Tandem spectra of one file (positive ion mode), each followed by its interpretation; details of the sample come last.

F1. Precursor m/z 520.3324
89.060/100 = C4H9O2+ (piece *CCOCCO)
133.086/55 = C6H13O3+ (piece *CCOCCOCCO)
70.065/16
177.112/14 = C8H17O4+ (piece *CCOCCOCCOCCO)
86.097/9
84.081/9
72.081/5
110.071/4
503.307/4
87.044/4
140.068/3
156.077/3
114.066/3
120.080/2
84.044/2
107.123/2
56.036/2
undecaethylene glycol, OCCOCCOCCOCCOCCOCCOCCOCCOCCOCCOCCO; C22H46O12, [M+NH4]+. No standard was run. Class: Organooxygen compounds. (p = 0.93). RT 2.9 min.
Possible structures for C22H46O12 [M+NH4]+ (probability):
undecaethylene glycol, OCCOCCOCCOCCOCCOCCOCCOCCOCCOCCOCCO 0.93
other 0.07

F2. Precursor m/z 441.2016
177.055/100 = C10H9O3+ feruloyl acylium
265.154/30 = C14H21N2O3+ (piece *NCCCCNC(=O)C=Cc1ccc(O)c(OC)c1)
145.028/21 = C9H5O2+
178.058/6
248.128/5 = C14H18NO3+ (piece *CCCCNC(=O)C=Cc1ccc(O)c(OC)c1)
266.158/3
89.107/3
72.081/2
117.033/1 = C8H5O+
291.134/1 = C15H19N2O4+ (piece *C(=O)NCCCCNC(=O)C=Cc1ccc(O)c(OC)c1)
146.032/1
Neutral formula C24H28N2O6 ([M+H]+); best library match Diferuloyl putrescine, SMILES COc1cc(C=CC(=O)NCCCCNC(=O)C=Cc2ccc(O)c(OC)c2)ccc1O. (Benzenoids > Phenols). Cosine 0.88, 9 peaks. RT 3.7 min.

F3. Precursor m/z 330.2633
294.242/100 = C18H32NO2+
82.065/65 = C5H8N+
60.045/57 = C2H6NO+
57.070/56 = C4H9+
177.055/56
134.097/37 = C9H12N+
312.254/37 = C18H34NO3+
93.070/32 = C7H9+
276.232/32 = C18H30NO+
94.065/32 = C6H8N+
127.111/31 = C8H15O+
67.055/29 = C5H7+
122.096/26 = C8H12N+
81.070/25 = C6H9+
91.054/21 = C7H7+
79.054/21 = C6H7+
109.101/20 = C8H13+
83.086/20 = C6H11+
107.085/20 = C8H11+
95.085/19 = C7H11+
145.028/19
119.086/18 = C9H11+
C18H36NO4+; most likely C18H35NO4 as [M+H]+. No structure assigned. (p = 0.95). RT 3.8 min.

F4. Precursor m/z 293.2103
99.044/100 = C5H7O2+
293.211/70 = C18H29O3+ (precursor)
275.200/64 = C18H27O2+
81.070/56 = C6H9+
177.055/56
95.086/47 = C7H11+
69.070/43 = C5H9+
133.101/39 = C10H13+
105.070/38 = C8H9+
71.049/33 = C4H7O+
67.055/32 = C5H7+
117.054/32 = C5H9O3+
119.085/31 = C9H11+
123.080/29 = C8H11O+
83.086/29 = C6H11+
120.081/26
93.070/25 = C7H9+
87.044/24 = C4H7O2+
121.101/23 = C9H13+
107.085/22 = C8H11+
91.054/22 = C7H7+
159.117/21 = C12H15+
Precursor ion composition C18H29O3+; no structure assigned. RT 3.4 min.

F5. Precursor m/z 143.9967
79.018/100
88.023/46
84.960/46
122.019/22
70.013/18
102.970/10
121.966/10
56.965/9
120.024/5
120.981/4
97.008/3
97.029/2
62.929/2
Unknown. RT 3.1 min.

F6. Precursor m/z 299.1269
281.117/100 = C18H17O3+
107.049/75 = C7H7O+ (piece *Cc1cccc(O)c1)
133.065/61 = C9H9O+
263.106/50 = C18H15O2+
187.075/33 = C12H11O2+
145.064/23 = C10H9O+
161.060/16 = C10H9O2+
282.119/14
205.086/12 = C12H13O3+
239.107/11 = C16H15O2+
179.070/10 = C10H11O3+
84.081/10
235.111/5 = C17H15O+
95.049/4
81.070/4
264.110/4
281.086/4
110.071/3
55.055/3
107.085/3
86.096/3
119.085/3
C18H18O4, seen as [M+H]+. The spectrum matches Enterolactone, C1(Cc2cccc(O)c2)COC(=O)C1Cc1cccc(O)c1 (MSI level 2). (Furanoid lignans). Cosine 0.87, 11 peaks. RT 3.3 min.

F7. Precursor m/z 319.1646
166.086/100 = C9H12NO2+
148.076/93 = C9H10NO+
194.081/46 = C10H12NO3+
273.158/39
301.153/38
84.081/18 = C5H10N+
108.081/18 = C7H10N+
168.102/17 = C9H14NO2+
150.092/16 = C9H12NO+
81.070/14 = C6H9+
231.149/8 = C14H19N2O+
124.076/8 = C7H10NO+
178.086/7 = C10H12NO2+
95.086/7 = C7H11+
319.162/6 = C17H23N2O4+ (precursor)
167.089/5
70.065/5 = C4H8N+
315.382/5
201.163/4
94.954/4
71.049/3
C17H23N2O4+; most likely C17H22N2O4 as [M+H]+. No structure assigned. (p = 0.78). RT 3.6 min.

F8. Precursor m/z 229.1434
147.117/100 = C11H15+
229.143/82 = C12H21O4+ (precursor)
165.127/43 = C11H17O+
81.070/26 = C6H9+
123.117/22 = C9H15+
175.112/22 = C12H15O+
157.101/18 = C12H13+
105.070/17 = C8H9+
119.085/16 = C9H11+
121.101/13 = C9H13+
91.054/11 = C7H7+
193.122/11 = C12H17O2+
67.055/8 = C5H7+
107.085/8 = C8H11+
97.065/8 = C6H9O+
133.101/7 = C10H13+
148.120/7
69.070/6 = C5H9+
211.134/5
95.085/5 = C7H11+
109.065/4 = C7H9O+
93.070/4 = C7H9+
[M+H]+ of FA 12:2;O2, C12H20O4; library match, given at the level the spectrum supports. Compound class: fatty acid. RT 3.4 min.

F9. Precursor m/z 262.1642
227.128/100 = C12H19O4+
191.107/56 = C12H15O2+
181.122/43 = C11H17O2+
163.112/36 = C11H15O+
111.044/30 = C6H7O2+
209.117/20 = C12H17O3+
109.101/13 = C8H13+
153.127/10 = C10H17O+
228.131/10
135.117/9 = C10H15+
145.101/9 = C11H13+
90.976/9
67.054/7 = C5H7+
84.081/5
121.101/5 = C9H13+
158.082/4 = C7H12NO3+
131.086/4 = C10H11+
173.096/3
119.085/3
95.085/3
83.049/3
83.085/3
C12H24NO5+; most likely C12H20O5 as [M+NH4]+. No structure assigned. (p = 0.98). RT 3.5 min.
Possible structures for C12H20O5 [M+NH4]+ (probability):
4-Oxododecanedioic acid, O=C(O)CCCCCCCC(=O)CCC(=O)O 0.30
6-Oxododecanedioic acid, O=C(O)CCCCCC(=O)CCCCC(=O)O 0.04
other 0.66

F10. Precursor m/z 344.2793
308.258/100 = C19H34NO2+
82.065/53 = C5H8N+
57.070/23 = C4H9+
97.101/16 = C7H13+
290.247/16 = C19H32NO+
93.070/15 = C7H9+
94.065/14 = C6H8N+
60.045/13 = C2H6NO+
81.070/13 = C6H9+
83.086/12 = C6H11+
309.261/12
112.076/11 = C6H10NO+
181.159/11 = C12H21O+
119.086/10 = C9H11+
110.060/10 = C6H8NO+
69.070/10 = C5H9+
67.055/9 = C5H7+
326.269/9 = C19H36NO3+
107.086/9 = C8H11+
136.112/9 = C9H14N+
91.054/9 = C7H7+
95.085/8 = C7H11+
Composition C19H38NO4+; not identified further. (p = 0.99). RT 3.9 min.

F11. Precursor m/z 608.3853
89.060/100 = C4H9O2+ (piece *CCOCCO)
133.086/53 = C6H13O3+ (piece *CCOCCOCCO)
177.111/14 = C8H17O4+ (piece *CCOCCOCCOCCO)
87.044/14 = C4H7O2+
131.070/3
70.065/3
116.071/2
447.348/2
73.065/2
484.973/2
110.071/1
378.915/1
84.081/1
140.068/1
107.070/1
58.967/1
HO-PEG13-OH, OCCOCCOCCOCCOCCOCCOCCOCCOCCOCCOCCOCCOCCO; C26H54O14, [M+NH4]+. No standard was run. Class: Organooxygen compounds. (p = 0.97). RT 3.1 min.
Possible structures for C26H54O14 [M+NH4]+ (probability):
HO-PEG13-OH, OCCOCCOCCOCCOCCOCCOCCOCCOCCOCCOCCOCCOCCO 0.97
other 0.03

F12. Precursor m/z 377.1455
243.087/100
377.145/98 = C17H21N4O6+ (precursor)
69.034/11 = C4H5O+
86.096/11
84.081/10
70.065/9
99.044/9 = C5H7O2+
172.087/8 = C10H10N3+
244.091/7
57.034/6 = C3H5O+
359.134/6 = C17H19N4O5+
71.049/6 = C4H7O+
81.033/5 = C5H5O+
102.055/5
116.070/5
360.165/3
84.044/3
216.076/3 = C11H10N3O2+
120.065/2
73.029/2 = C3H5O2+
72.081/2
117.055/2 = C5H9O3+
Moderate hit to Riboflavin, Cc1cc2nc3c(O)nc(=O)nc-3n(CC(O)C(O)C(O)CO)c2cc1C; C17H20N4O6 as [M+H]+. The formula is firmer than the structure. Class: Pteridines and derivatives. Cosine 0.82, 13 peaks. RT 2.5 min.

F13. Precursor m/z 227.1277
121.101/100 = C9H13+
163.112/24 = C11H15O+
191.106/20 = C12H15O2+
181.122/13 = C11H17O2+
227.128/8 = C12H19O4+ (precursor)
149.096/6 = C10H13O+
119.085/6 = C9H11+
122.104/5
135.117/5 = C10H15+
209.117/5 = C12H17O3+
145.101/4 = C11H13+
167.107/3
131.085/3
164.115/2
107.085/2
79.054/2
93.070/2
192.110/1
81.070/1
Composition C12H19O4+; not identified further. (p = 1.00). RT 2.7 min.

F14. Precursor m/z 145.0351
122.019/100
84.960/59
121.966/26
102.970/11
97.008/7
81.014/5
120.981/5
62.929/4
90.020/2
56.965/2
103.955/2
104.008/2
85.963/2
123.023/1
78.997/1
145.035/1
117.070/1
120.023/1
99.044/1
Unknown. RT 2.7 min.

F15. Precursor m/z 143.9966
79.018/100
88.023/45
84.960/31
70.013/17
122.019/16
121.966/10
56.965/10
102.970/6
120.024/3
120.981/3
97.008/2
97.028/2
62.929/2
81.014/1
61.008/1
No annotation. RT 3.6 min.

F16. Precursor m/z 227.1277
111.044/100 = C6H7O2+
163.112/90 = C11H15O+
181.122/75 = C11H17O2+
153.127/75 = C10H17O+
84.960/55
162.007/54
191.106/50 = C12H15O2+
163.940/44
83.049/41 = C5H7O+
111.080/31 = C7H11O+
135.117/29 = C10H15+
143.997/29
67.055/28 = C5H7+
163.003/26
181.951/26
227.128/24 = C12H19O4+ (precursor)
93.070/24 = C7H9+
145.101/23 = C11H13+
81.070/22 = C6H9+
121.101/21 = C9H13+
102.970/19
109.101/18 = C8H13+
Composition C12H19O4+; not identified further. May be an in-source fragment. (p = 1.00). RT 3.5 min.

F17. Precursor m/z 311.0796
311.080/100 = C12H15N4O4S+ (precursor)
156.077/88 = C6H10N3O2+
156.011/77 = C6H6NO2S+
108.044/43 = C6H6NO+
92.049/23 = C6H6N+
245.103/21 = C12H13N4O2+
218.023/13 = C6H8N3O4S+
155.069/6
154.061/4 = C6H8N3O2+
173.058/4
230.079/4
157.081/3
68.050/3
110.060/3 = C6H8NO+
127.050/3 = C5H7N2O2+
157.015/3
246.106/2
65.039/2 = C5H5+
109.048/1
93.057/1
236.033/1
[M+H]+, C12H14N4O4S, COc1cc(NS(=O)(=O)c2ccc(N)cc2)nc(OC)n1, Sulfadimethoxine [level 2] The spectrum does not separate it from Sulfadoxine (COc1ncnc(NS(=O)(=O)c2ccc(N)cc2)c1OC). Compound class: Benzenoids / Benzene and substituted derivatives. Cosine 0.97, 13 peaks. RT 3.6 min.

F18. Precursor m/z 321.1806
168.102/100 = C9H14NO2+
150.092/84 = C9H12NO+
178.086/57 = C10H12NO2+
108.081/52 = C7H10N+
126.091/42 = C7H12NO+
303.169/36 = C17H23N2O3+
275.176/28 = C16H23N2O2+
196.096/24 = C10H14NO3+
136.076/17 = C8H10NO+
84.081/16 = C5H10N+
55.055/12 = C4H7+
83.086/8 = C6H11+
293.185/6 = C16H25N2O3+
81.070/6 = C6H9+
134.097/4 = C9H12N+
233.164/4
69.070/3
70.065/3
95.049/3
C17H25N2O4+; most likely C17H24N2O4 as [M+H]+. No structure assigned. (p = 0.91). RT 3.7 min.

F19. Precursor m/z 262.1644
121.101/100 = C9H13+
227.128/58 = C12H19O4+
191.107/32 = C12H15O2+
181.122/27 = C11H17O2+
163.112/21 = C11H15O+
209.117/18 = C12H17O3+
122.104/6
119.086/5 = C9H11+
244.154/5 = C12H22NO4+
149.096/4 = C10H13O+
228.131/4
145.101/3
173.117/3
135.117/3
192.110/2
62.061/2
167.106/2
182.126/2
131.085/2
210.121/2
226.144/1
155.106/1
Composition C12H24NO5+; not identified further. (p = 1.00). RT 2.7 min.

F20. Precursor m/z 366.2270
267.174/100 = C19H23O+
59.050/45 = C3H7O+
331.190/32 = C20H27O4+
211.112/23
194.117/20 = C11H16NO2+
313.179/18 = C20H25O3+
285.184/17 = C19H25O2+
117.091/11 = C6H13O2+
144.081/11
209.132/10
268.179/10
348.218/8 = C20H30NO4+
84.081/5
273.148/5 = C17H21O3+
245.117/4
176.107/4 = C11H14NO+
301.144/4
249.165/4
187.112/4
81.070/4
291.124/4
295.170/4
Composition C20H32NO5+; not identified further. Class: Prenol lipids. (p = 0.99). RT 3.9 min.

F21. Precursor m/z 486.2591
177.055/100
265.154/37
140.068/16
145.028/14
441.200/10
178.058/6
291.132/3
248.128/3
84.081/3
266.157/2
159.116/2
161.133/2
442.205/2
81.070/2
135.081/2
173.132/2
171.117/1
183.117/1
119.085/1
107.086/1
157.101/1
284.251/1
No annotation. RT 3.7 min.

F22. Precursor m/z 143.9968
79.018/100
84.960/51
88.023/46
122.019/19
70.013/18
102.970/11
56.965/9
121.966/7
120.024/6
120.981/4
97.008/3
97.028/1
No annotation. RT 2.8 min.

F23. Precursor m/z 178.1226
178.123/100 = C11H16NO+ (precursor)
119.049/51 = C8H7O+
58.066/18 = C3H8N+
91.054/16 = C7H7+
155.974/7
88.021/7
128.951/5
131.974/3
146.961/2
120.052/2
55.935/2
119.085/1
59.074/1
132.959/1
153.956/1
55.055/1
73.029/1
115.980/1
116.973/1
107.085/1
137.965/1
59.049/1
Composition C11H16NO+; not identified further. (p = 1.00). RT 3.4 min.
Possible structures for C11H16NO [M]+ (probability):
(3-formylphenyl)methyl-trimethylazanium, C[N+](C)(C)Cc1cccc(C=O)c1 0.34
(2-formylphenyl)methyl-trimethylazanium, C[N+](C)(C)Cc1ccccc1C=O 0.27
trimethyl(phenacyl)azanium, C[N+](C)(C)CC(=O)c1ccccc1 0.16
(4-formylphenyl)methyl-trimethylazanium, C[N+](C)(C)Cc1ccc(C=O)cc1 0.04
other 0.19

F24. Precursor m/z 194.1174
194.117/100 = C11H16NO2+ (precursor)
135.044/60 = C8H7O2+
58.066/17 = C3H8N+
158.078/12
133.101/11 = C10H13+
164.078/8
155.072/5
147.117/5
149.072/4
95.086/4 = C7H11+
107.049/3 = C7H7O+
105.070/3 = C8H9+
107.085/3 = C8H11+
81.070/3 = C6H9+
134.105/3
136.047/2
56.965/2
135.117/2
89.060/2
84.081/2
175.112/2
170.973/2
Composition C11H16NO2+; not identified further. (p = 1.00). RT 2.6 min.
Possible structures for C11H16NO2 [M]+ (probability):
(4-carboxyphenyl)methyl-trimethylazanium, C[N+](C)(C)Cc1ccc(C(=O)O)cc1 0.30
other 0.70

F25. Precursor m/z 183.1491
72.081/100 = C4H10N+
100.076/12 = C5H10NO+
57.070/11 = C4H9+
156.138/9 = C9H18NO+
113.964/7
131.974/3
73.084/2
85.065/2
141.959/1
159.969/1
83.049/1
55.055/1
183.149/1 = C10H19N2O+ (precursor)
Composition C10H19N2O+; not identified further. (p = 1.00). RT 3.3 min.

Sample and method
Sample origin: Mus musculus
Acquired on: Q Exactive
Preparation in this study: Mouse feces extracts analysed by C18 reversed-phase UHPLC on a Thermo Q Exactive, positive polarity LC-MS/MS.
Genotype: Fpr1 knockout
Material: feces
Medium: normal chow diet
Data set: SEED - Fpr1
